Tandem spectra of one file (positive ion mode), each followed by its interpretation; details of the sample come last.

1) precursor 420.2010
81.070 57 C6H9+
118.086 42 C5H12NO2+
163.039 120 C9H7O3+
181.049 49 C9H9O4+
189.018 84
205.049 54 C11H9O4+
207.028 122 C10H7O5+
217.049 45 C12H9O4+
257.116 67 C16H17O3+
285.112 48 C17H17O4+
303.122 999 C17H19O5+
304.125 113
403.208 54
420.206 85
Annotation: The ion is C22H30NO7+. Likely class: Carboxylic acids and derivatives. Observed at 3.9 min.

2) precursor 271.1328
143.085 127 C11H11+
155.085 121 C12H11+
183.116 113 C14H15+ (loss of C3H4O3)
196.152 95
197.132 132 C15H17+ (loss of C2H2O3)
199.111 291 C14H15O+ (loss of C3H4O2)
201.091 108 C13H13O2+ (loss of C4H6O)
211.111 568 C15H15O+ (loss of C2H4O2)
225.127 293 C16H17O+ (loss of CH2O2)
227.106 175 C15H15O2+ (loss of C2H4O)
242.158 161
243.138 162 C16H19O2+ (loss of CO)
253.122 143 C17H17O2+ (loss of H2O)
271.132 999 C17H19O3+ (precursor)
Annotation: The ion is C17H19O3+. May be an in-source fragment. Observed at 4.0 min.

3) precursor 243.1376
155.085 101 C12H11+ (loss of C4H8O2)
159.080 107 C11H11O+ (loss of C5H8O)
159.116 54 C12H15+ (loss of C4H4O2)
173.096 94 C12H13O+ (loss of C4H6O)
183.117 89 C14H15+ (loss of C2H4O2)
197.132 136 C15H17+ (loss of CH2O2)
199.079 61
199.112 41 C14H15O+ (loss of C2H4O)
201.091 541 C13H13O2+ (loss of C3H6)
201.127 125 C14H17O+ (loss of C2H2O)
202.094 38
215.143 103 C15H19O+ (loss of CO)
225.127 109 C16H17O+ (loss of H2O)
243.137 999 C16H19O2+ (precursor)
Annotation: The ion is C16H19O2+. Possibly an in-source product of scan 2. Observed at 4.0 min.

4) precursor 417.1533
95.085 60 C7H11+
123.080 130 C8H11O+
127.039 88 C6H7O3+
139.039 528 C7H7O3+
153.054 86 C8H9O3+
165.091 53 C10H13O2+
179.033 284 C9H7O4+
193.049 159 C10H9O4+
207.101 680 C12H15O3+
208.105 58
231.101 236 C14H15O3+
249.112 999 C14H17O4+
250.115 103
273.111 51 C16H17O4+
Annotation: The ion is C22H25O8+. Observed at 4.1 min.

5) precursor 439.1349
149.074 19
184.133 12
233.042 16 C10H10NaO5+
234.177 26
271.093 27 C14H16NaO4+
311.124 14 C17H20NaO4+
313.104 19 C16H18NaO5+
315.064 34 C20H11O4+
316.069 39
317.072 28
355.114 27 C18H20NaO6+ (loss of C4H4O2)
395.145 124 C21H24NaO6+ (loss of CO2)
396.149 17
439.135 999 C22H24NaO8+ (precursor)
Annotation: Ion C22H24NaO8+, likely [M+Na]+ of C22H24O8; structure open. Observed at 4.1 min.

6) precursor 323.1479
55.054 117 C4H7+
71.049 233 C4H7O+
81.070 999 C6H9+
95.085 912 C7H11+
99.080 298 C6H11O+
113.096 220 C7H13O+
123.044 490 C7H7O2+
123.080 861 C8H11O+
155.106 450 C9H15O2+
167.034 811 C8H7O4+
169.049 339 C8H9O4+
193.049 176 C10H9O4+
195.028 760 C9H7O5+
291.122 145 C16H19O5+ (loss of CH4O)
Annotation: The ion is C17H23O6+. Observed at 4.1 min.

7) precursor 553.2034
245.114 136 C13H18NaO3+
287.088 999 C14H16NaO5+
288.092 176
289.104 884 C14H18NaO5+
290.107 66
Annotation: Ion C28H34NaO10+, likely [M+Na]+ of C28H34O10; structure open. Observed at 4.2 min.

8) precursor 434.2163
81.070 45 C6H9+
132.102 39
163.039 123 C9H7O3+
181.049 48 C9H9O4+
189.018 88
205.049 55 C11H9O4+
207.028 124 C10H7O5+
207.101 36
217.049 44 C12H9O4+
249.111 75 C14H17O4+
257.117 82 C16H17O3+
285.111 53 C17H17O4+
303.122 999 C17H19O5+
304.125 104
Annotation: The ion is C23H32NO7+. Likely class: Carboxylic acids and derivatives. Observed at 4.2 min.

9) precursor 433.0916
191.031 22
221.060 22
259.060 33
301.106 61 C17H17O5+
302.110 15
303.122 43 C17H19O5+
313.104 641 C16H18NaO5+
314.107 70
361.107 54 C17H22NaO5S+ (loss of C2O3)
389.102 37 C18H22NaO6S+ (loss of CO2)
415.081 194 C19H20NaO7S+ (loss of H2O)
416.085 29
433.092 999 C19H22NaO8S+ (precursor)
Annotation: Ion C19H22NaO8S+, likely [M+Na]+ of C19H22O8S; structure open. Likely class: Macrolides and analogues. Observed at 4.3 min.
Candidates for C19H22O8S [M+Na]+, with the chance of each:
CC1CCCC(SCC(=O)C(=O)O)CC(=O)c2c(O)cc(O)cc2CC(=O)O1 (in silico) (0.16)
Cyclothiocurvularin A, CC1CCCC2SCC(O)(C(=O)O)C2C(=O)c2c(O)cc(O)cc2CC(=O)O1 (0.04)
not listed (0.80)

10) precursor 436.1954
72.081 186 C4H10N+
95.085 166 C7H11+
123.080 324 C8H11O+
151.075 205 C9H11O2+
193.049 112 C10H9O4+
222.148 147 C13H20NO2+
227.106 141 C15H15O2+
240.159 111 C13H22NO3+
255.101 230 C16H15O3+
273.112 529 C16H17O4+
291.122 200 C16H19O5+
301.106 329 C17H17O5+
319.117 999 C17H19O6+
320.120 125
Annotation: Ion C22H30NO8+, likely [M+H]+ of C22H29NO8; structure open. Likely class: Carboxylic acids and derivatives. Observed at 4.3 min.

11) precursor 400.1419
81.070 287 C6H9+
95.085 352 C7H11+
123.080 999 C8H11O+
163.036 457
169.049 294 C8H9O4+
193.049 243 C10H9O4+
195.029 241 C9H7O5+
243.135 655
273.112 387 C16H17O4+
291.122 550 C16H19O5+
337.158 399
365.104 240 C18H21O6S+ (loss of H2O + NH3)
383.115 357 C18H23O7S+ (loss of NH3)
383.182 581
Annotation: Ion C18H26NO7S+, likely [M+NH4]+ of C18H22O7S; structure open. Observed at 4.3 min.
Candidates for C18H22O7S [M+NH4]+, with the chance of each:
CC1CCCC(SCC(=O)O)CC(=O)c2c(O)cc(O)cc2CC(=O)O1 (in silico) (0.16)
not listed (0.84)

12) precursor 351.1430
81.033 178 C5H5O+
81.070 387 C6H9+
95.085 838 C7H11+
123.044 259 C7H7O2+
123.080 999 C8H11O+
141.091 138 C8H13O2+
167.033 428 C8H7O4+
169.049 291 C8H9O4+
193.049 382 C10H9O4+
195.028 391 C9H7O5+
205.049 145 C11H9O4+
245.117 196 C15H17O3+
273.112 436 C16H17O4+ (loss of C2H6O3)
291.122 617 C16H19O5+ (loss of C2H4O2)
Annotation: Ion C18H23O7+, likely [M+H]+ of C18H22O7; structure open. Observed at 4.4 min.
Candidates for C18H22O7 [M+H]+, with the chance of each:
Alterchromanone A, CC(=O)OC(C)CCCC1CC(=O)c2c(CC(=O)O)cc(O)cc2O1 (0.10)
CC(=O)OC1CCCC(C)OC(=O)Cc2cc(O)cc(O)c2C(=O)C1 (in silico) (0.08)
not listed (0.82)

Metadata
Organism or sample type: Alternaria
Acquired on: Q Exactive
Study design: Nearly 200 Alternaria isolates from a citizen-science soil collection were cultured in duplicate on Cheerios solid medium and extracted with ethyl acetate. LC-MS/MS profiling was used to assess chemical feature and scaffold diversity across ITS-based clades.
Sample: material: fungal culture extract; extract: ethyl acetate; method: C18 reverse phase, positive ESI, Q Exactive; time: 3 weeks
Title: Chemical and Genetic Fungal Diversity
Keywords: LCMS, ALTERNARIA
Repository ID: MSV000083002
